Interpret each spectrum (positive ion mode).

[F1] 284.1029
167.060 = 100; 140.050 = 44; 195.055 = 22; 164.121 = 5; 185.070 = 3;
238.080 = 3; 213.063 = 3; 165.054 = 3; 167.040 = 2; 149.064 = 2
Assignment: Fragment formulas: 195.055 C12H7N2O+, 167.060 C11H7N2+, 140.050 C10H6N+. C15H14N3O3+; most likely C15H13N3O3 as [M+H]+. No structure assigned. It comes off at 832 s.
Chance of each structure for C15H13N3O3 [M+H]+: 2-(9H-pyrido[3,4-b]indole-3-carbonylamino)propanoic acid, CC(NC(=O)c1cc2c(cn1)[nH]c1ccccc12)C(=O)O: 48%; not listed: 52%

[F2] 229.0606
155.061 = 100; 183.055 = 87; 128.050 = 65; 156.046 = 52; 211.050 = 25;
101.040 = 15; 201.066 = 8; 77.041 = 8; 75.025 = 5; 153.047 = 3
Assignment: Fragment formulas: 211.050 C12H7N2O2+, 183.055 C11H7N2O+, 156.046 C10H6NO+, 155.061 C10H7N2+, 128.050 C9H6N+, 101.040 C8H5+. The ion is C12H9N2O3+. It comes off at 834 s.

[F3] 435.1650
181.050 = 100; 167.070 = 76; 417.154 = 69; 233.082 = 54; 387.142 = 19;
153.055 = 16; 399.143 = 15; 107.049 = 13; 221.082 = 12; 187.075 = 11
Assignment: C22H27O9+; most likely C22H26O9 as [M+H]+. No structure assigned. Likely class: Furanoid lignans. It comes off at 836 s.
Chance of each structure for C22H26O9 [M+H]+: Ciwujiatone, COc1cc(C(=O)C2COC(c3cc(OC)c(O)c(OC)c3)C2CO)cc(OC)c1O: 45%; COc1cc(C2OCC3C2COC3(O)c2cc(OC)c(O)c(OC)c2)cc(OC)c1O (in silico): 3%; not listed: 52%

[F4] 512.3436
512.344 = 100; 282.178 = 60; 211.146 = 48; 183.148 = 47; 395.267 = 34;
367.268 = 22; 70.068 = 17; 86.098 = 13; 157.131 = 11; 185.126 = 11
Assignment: Fragments: 395.267 C20H35N4O4+, 282.178 C9H24N5O5+. C25H46N5O6+; most likely C25H45N5O6 as [M+H]+. No structure assigned. Likely class: Polypeptides. It comes off at 836 s.

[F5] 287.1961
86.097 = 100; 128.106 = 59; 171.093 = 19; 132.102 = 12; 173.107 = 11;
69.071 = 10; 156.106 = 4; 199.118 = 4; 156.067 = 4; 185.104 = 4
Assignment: Assigned ions: 128.106 C7H14NO+, 86.097 C5H12N+. C14H27N2O4+; most likely C14H26N2O4 as [M+H]+. No structure assigned. Likely class: Carboxylic acids and derivatives. It comes off at 838 s.

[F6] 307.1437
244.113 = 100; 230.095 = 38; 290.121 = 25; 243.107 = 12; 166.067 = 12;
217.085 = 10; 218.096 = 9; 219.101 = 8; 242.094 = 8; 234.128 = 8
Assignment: Main product ions: 244.113 C18H14N+, 234.128 C17H16N+, 230.095 C17H12N+, 218.096 C16H12N+. C19H19N2O2+; most likely C19H18N2O2 as [M+H]+. No structure assigned. It comes off at 841 s.
Chance of each structure for C19H18N2O2 [M+H]+: O=C(O)C1Cc2c([nH]c3ccccc23)C(Cc2ccccc2)N1: 20%; CC1(c2ccccc2)NC(C(=O)O)Cc2c1[nH]c1ccccc21: 3%; not listed: 77%

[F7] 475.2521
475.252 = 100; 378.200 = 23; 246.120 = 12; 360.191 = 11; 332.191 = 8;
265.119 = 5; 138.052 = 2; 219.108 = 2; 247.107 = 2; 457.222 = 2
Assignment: C22H36N4NaO6+; most likely C22H36N4O6 as [M+Na]+. No structure assigned. It comes off at 843 s.

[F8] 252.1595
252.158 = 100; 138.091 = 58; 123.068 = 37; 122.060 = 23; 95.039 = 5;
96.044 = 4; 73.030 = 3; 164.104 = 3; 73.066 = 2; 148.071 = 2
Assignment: Assigned ions: 138.091 C8H12NO+, 122.060 C7H8NO+, 96.044 C5H6NO+. C14H22NO3+; most likely C14H21NO3 as [M+H]+. No structure assigned. It comes off at 844 s.

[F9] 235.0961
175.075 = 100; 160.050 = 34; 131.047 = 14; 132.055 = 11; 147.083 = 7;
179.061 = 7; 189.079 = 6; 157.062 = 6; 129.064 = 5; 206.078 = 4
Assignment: The ion is C13H15O4+. It comes off at 846 s.

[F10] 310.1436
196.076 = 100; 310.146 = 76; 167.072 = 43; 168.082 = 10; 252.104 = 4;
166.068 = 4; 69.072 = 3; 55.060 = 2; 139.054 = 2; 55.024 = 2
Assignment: Main product ions: 196.076 C13H10NO+, 168.082 C12H10N+. The ion is C19H20NO3+. It comes off at 847 s.

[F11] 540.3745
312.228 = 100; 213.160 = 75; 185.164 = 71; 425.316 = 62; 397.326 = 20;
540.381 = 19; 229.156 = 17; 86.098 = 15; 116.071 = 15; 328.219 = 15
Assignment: Assigned ions: 312.228 C16H30N3O3+, 213.160 C11H21N2O2+, 185.164 C10H21N2O+. C27H50N5O6+; most likely C27H49N5O6 as [M+H]+. No structure assigned. It comes off at 849 s.

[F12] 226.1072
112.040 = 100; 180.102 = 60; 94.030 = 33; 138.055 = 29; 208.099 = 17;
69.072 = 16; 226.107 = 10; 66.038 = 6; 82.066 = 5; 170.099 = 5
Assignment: C11H16NO4+; most likely C11H15NO4 as [M+H]+. No structure assigned. Likely class: Carboxylic acids and derivatives. It comes off at 851 s.

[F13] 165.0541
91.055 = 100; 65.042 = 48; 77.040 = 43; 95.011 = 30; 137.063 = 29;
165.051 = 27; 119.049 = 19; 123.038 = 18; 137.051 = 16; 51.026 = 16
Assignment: Assigned ions: 91.055 C7H7+, 77.040 C6H5+. The ion is C9H9O3+. It comes off at 855 s.

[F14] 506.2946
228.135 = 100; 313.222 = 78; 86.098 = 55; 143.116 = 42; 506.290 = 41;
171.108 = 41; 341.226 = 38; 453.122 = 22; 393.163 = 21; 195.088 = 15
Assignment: Fragment formulas: 313.222 C15H29N4O3+, 228.135 C10H18N3O3+, 195.088 C8H11N4O2+. C25H40N5O6+; most likely C25H39N5O6 as [M+H]+. No structure assigned. Likely class: Polypeptides. It comes off at 856 s.

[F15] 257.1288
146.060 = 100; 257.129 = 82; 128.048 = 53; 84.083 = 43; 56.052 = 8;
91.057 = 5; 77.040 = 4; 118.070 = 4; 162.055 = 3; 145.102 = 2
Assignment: Not annotated. It comes off at 860 s.

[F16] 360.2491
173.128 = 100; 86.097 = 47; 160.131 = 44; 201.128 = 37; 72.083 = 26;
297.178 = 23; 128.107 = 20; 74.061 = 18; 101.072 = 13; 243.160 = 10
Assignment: Peaks explained: 173.128 C8H17N2O2+, 86.097 C5H12N+. C17H34N3O5+; most likely C17H33N3O5 as [M+H]+. No structure assigned. Likely class: Polypeptides. It comes off at 862 s.

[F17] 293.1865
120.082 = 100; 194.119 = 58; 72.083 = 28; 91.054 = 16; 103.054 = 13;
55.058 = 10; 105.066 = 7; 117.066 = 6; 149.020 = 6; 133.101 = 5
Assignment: The ion is C16H25N2O3+. Likely class: Carboxylic acids and derivatives. It comes off at 863 s.

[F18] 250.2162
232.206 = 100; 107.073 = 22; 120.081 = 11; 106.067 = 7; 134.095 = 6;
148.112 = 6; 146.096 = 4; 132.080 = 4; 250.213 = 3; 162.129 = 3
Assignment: Fragments: 232.206 C16H26N+, 148.112 C10H14N+, 134.095 C9H12N+, 120.081 C8H10N+. The ion is C16H28NO+. Likely class: Pyridines and derivatives. It comes off at 865 s.

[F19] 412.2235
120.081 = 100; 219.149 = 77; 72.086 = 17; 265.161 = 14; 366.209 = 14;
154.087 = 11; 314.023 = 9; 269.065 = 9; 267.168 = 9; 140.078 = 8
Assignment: Fragment formulas: 219.149 C13H19N2O+, 120.081 C8H10N+. C23H30N3O4+; most likely C23H29N3O4 as [M+H]+. No structure assigned. It comes off at 869 s.
Chance of each structure for C23H29N3O4 [M+H]+: Val-Phe-Phe, CC(C)C(N)C(=O)NC(Cc1ccccc1)C(=O)NC(Cc1ccccc1)C(=O)O: 22%; Phe-Val-Phe, CC(C)C(NC(=O)C(N)Cc1ccccc1)C(=O)NC(Cc1ccccc1)C(=O)O: 7%; not listed: 71%

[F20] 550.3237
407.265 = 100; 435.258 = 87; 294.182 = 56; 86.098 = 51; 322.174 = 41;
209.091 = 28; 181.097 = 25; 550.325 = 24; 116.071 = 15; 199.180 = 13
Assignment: Fragments: 435.258 C22H35N4O5+, 407.265 C21H35N4O4+, 294.182 C15H24N3O3+, 209.091 C10H13N2O3+, 181.097 C9H13N2O2+, 86.098 C5H12N+. C27H44N5O7+; most likely C27H43N5O7 as [M+H]+. No structure assigned. Likely class: Polypeptides. It comes off at 869 s.
Chance of each structure for C27H43N5O7 [M+H]+: CCC(C)C(NC(=O)C1CCCN1C(=O)C1CCC(=O)N1)C(=O)NC(C(=O)N1CCCC1C(=O)O)C(C)CC (in silico): 11%; not listed: 89%

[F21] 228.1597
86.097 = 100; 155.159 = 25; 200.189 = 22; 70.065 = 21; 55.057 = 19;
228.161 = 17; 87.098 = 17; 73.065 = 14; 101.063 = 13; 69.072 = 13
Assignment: Fragments: 86.097 C5H12N+, 70.065 C4H8N+. C12H22NO3+; most likely C12H21NO3 as [M+H]+. No structure assigned. Likely class: Carboxylic acids and derivatives. It comes off at 871 s.

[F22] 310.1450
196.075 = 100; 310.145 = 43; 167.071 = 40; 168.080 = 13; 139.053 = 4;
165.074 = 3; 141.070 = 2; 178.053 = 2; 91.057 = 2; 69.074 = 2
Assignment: Peaks explained: 196.075 C13H10NO+, 168.080 C12H10N+, 167.071 C9H11O3+. The ion is C19H20NO3+. It comes off at 871 s.

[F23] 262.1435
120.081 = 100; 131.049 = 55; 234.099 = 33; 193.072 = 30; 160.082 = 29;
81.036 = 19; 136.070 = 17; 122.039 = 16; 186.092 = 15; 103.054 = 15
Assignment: C15H20NO3+; most likely C15H19NO3 as [M+H]+. No structure assigned. It comes off at 876 s.
Chance of each structure: 2-(hex-5-enoylamino)-3-phenylpropanoic acid, C=CCCCC(=O)NC(Cc1ccccc1)C(=O)O as [M+H]+: 37%; 2-(3-cyclopropylpropanoylamino)-3-phenylpropanoic acid, O=C(CCC1CC1)NC(Cc1ccccc1)C(=O)O as [M+H]+: 6%; 2-(6-hydroxyhexanoylamino)-3-phenylpropanoic acid, O=C(CCCCCO)NC(Cc1ccccc1)C(=O)O as [M+H-H2O]+ (in silico): 3%; not listed: 54%

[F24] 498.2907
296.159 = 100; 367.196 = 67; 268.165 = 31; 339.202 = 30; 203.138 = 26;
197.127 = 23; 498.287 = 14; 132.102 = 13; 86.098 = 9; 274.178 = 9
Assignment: Peaks explained: 367.196 C17H27N4O5+, 268.165 C13H22N3O3+. C23H40N5O7+; most likely C23H39N5O7 as [M+H]+. No structure assigned. Likely class: Polypeptides. It comes off at 877 s.

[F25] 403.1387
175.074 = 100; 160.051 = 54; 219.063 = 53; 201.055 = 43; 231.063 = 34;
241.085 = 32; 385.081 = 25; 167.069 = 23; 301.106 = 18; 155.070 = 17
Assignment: Main product ions: 301.106 C18H18FOS+, 241.085 C13H15F2S+, 201.055 C10H11F2S+, 167.069 C7H13F2S+, 160.051 C8H6N3O+, 155.070 C6H13F2S+. The ion is best explained as C20H21F2N4OS+. It comes off at 879 s.

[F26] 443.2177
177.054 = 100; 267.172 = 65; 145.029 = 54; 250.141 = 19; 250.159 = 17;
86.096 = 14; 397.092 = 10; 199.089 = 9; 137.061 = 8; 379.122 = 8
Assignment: Main product ions: 267.172 C14H23N2O3+, 177.054 C10H9O3+, 145.029 C9H5O2+. The ion is C24H31N2O6+. Likely class: Cinnamic acids and derivatives. It comes off at 879 s.

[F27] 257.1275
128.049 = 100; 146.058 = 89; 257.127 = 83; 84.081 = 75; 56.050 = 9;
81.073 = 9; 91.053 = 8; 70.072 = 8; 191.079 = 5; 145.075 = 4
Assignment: Assigned ions: 128.049 C9H6N+, 84.081 C5H10N+, 56.050 C3H6N+. The ion is C15H17N2O2+. It comes off at 881 s.

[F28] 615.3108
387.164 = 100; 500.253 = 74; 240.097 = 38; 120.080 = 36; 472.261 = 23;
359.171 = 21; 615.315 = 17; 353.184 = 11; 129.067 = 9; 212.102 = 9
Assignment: Peaks explained: 500.253 C25H34N5O6+, 472.261 C29H34N3O3+, 212.102 C9H14N3O3+, 129.067 C5H9N2O2+, 120.080 C8H10N+. C30H43N6O8+; most likely C30H42N6O8 as [M+H]+. No structure assigned. It comes off at 881 s.

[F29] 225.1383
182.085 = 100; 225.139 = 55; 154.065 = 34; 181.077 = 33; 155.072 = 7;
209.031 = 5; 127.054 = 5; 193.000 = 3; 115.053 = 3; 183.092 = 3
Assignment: Assigned ions: 181.077 C12H9N2+, 154.065 C11H8N+, 127.054 C10H7+. C15H17N2+; most likely C15H16N2 as [M+H]+. No structure assigned. It comes off at 882 s.
Chance of each structure for C15H16N2 [M+H]+: 1-(2-methylpropyl)-9H-pyrido[3,4-b]indole, CC(C)Cc1nccc2c1[nH]c1ccccc12: 34%; 1-butyl-9H-pyrido[3,4-b]indole, CCCCc1nccc2c1[nH]c1ccccc12: 8%; Marinoquinoline B, CC(C)Cc1nc2ccccc2c2cc[nH]c12: 6%; not listed: 52%

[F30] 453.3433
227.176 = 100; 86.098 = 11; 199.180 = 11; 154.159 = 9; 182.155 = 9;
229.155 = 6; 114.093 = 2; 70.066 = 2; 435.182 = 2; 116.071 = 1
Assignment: Fragment formulas: 227.176 C12H23N2O2+, 199.180 C11H23N2O+, 182.155 C11H20NO+, 154.159 C10H20N+. The ion is C24H45N4O4+. Likely class: Carboxylic acids and derivatives. It comes off at 886 s.

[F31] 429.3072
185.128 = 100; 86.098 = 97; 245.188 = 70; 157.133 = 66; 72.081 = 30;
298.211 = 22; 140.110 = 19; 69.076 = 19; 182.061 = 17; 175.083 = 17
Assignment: Peaks explained: 245.188 C12H25N2O3+, 185.128 C9H17N2O2+, 157.133 C8H17N2O+. C21H41N4O5+; most likely C21H40N4O5 as [M+H]+. No structure assigned. Likely class: Polypeptides. It comes off at 890 s.
Chance of each structure for C21H40N4O5 [M+H]+: CC(C)CC(NC(=O)C(CC(C)C)NC(=O)C(CC(C)C)NC(=O)C(C)N)C(=O)O (in silico): 9%; CCC(C)C(NC(=O)C(CC(C)C)NC(=O)C(CC(C)C)NC(=O)C(C)N)C(=O)O (in silico): 3%; not listed: 88%

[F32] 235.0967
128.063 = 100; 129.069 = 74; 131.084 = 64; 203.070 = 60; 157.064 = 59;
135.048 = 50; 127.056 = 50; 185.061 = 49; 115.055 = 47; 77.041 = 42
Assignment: Fragments: 203.070 C12H11O3+, 185.061 C12H9O2+, 157.064 C11H9O+, 129.069 C10H9+, 115.055 C9H7+. C13H15O4+; most likely C13H14O4 as [M+H]+. No structure assigned. It comes off at 891 s.

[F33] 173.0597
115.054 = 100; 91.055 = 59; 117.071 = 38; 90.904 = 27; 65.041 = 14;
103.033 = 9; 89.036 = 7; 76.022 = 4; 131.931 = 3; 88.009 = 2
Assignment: Fragment formulas: 115.054 C9H7+, 91.055 C7H7+. The ion is C11H9O2+. It comes off at 893 s.

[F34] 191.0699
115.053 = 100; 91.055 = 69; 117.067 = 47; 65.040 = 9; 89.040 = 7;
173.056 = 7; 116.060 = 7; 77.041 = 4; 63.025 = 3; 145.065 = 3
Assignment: The ion is C11H11O3+. Another ion of the same compound would help confirm this. It comes off at 894 s.

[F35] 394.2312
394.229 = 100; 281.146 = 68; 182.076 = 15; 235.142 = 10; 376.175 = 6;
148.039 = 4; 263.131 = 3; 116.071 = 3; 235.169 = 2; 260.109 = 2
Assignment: Main product ions: 281.146 C12H22N2NaO4+, 182.076 C4H12N3O5+. C18H33N3NaO5+; most likely C18H33N3O5 as [M+Na]+. No structure assigned. It comes off at 894 s.

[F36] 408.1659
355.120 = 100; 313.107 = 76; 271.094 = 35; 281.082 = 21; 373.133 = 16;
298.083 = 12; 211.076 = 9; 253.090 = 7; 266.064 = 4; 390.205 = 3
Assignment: Fragment formulas: 355.120 C20H19O6+, 313.107 C18H17O5+, 281.082 C17H13O4+, 253.090 C9H17O8+, 211.076 C14H11O2+. C20H26NO8+; most likely C20H22O8 as [M+NH4]+. No structure assigned. It comes off at 895 s.
Chance of each structure for C20H22O8 [M+NH4]+: COc1cc(CCC(=O)O)cc(-c2cc(CCC(=O)O)cc(OC)c2O)c1O: 10%; not listed: 90%

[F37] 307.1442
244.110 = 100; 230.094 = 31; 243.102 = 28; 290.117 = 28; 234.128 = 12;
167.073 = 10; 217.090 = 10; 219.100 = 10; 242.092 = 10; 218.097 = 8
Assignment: C19H19N2O2+; most likely C19H18N2O2 as [M+H]+. No structure assigned. It comes off at 897 s.
Chance of each structure for C19H18N2O2 [M+H]+: O=C(O)C1Cc2c([nH]c3ccccc23)C(Cc2ccccc2)N1: 20%; CC1(c2ccccc2)NC(C(=O)O)Cc2c1[nH]c1ccccc21: 3%; not listed: 77%

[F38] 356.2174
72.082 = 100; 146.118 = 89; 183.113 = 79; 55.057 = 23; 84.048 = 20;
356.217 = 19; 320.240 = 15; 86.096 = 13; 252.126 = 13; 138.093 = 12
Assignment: The ion is C17H30N3O5+. It comes off at 897 s.

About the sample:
Source given for the study: vinegar
MS platform: Agilent 5977B,  TripleTOF5600
Material: commercial vinegar
Study: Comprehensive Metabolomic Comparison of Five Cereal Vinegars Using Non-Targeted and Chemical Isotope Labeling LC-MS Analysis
Tags: GC-MS, LC-MS
Accession: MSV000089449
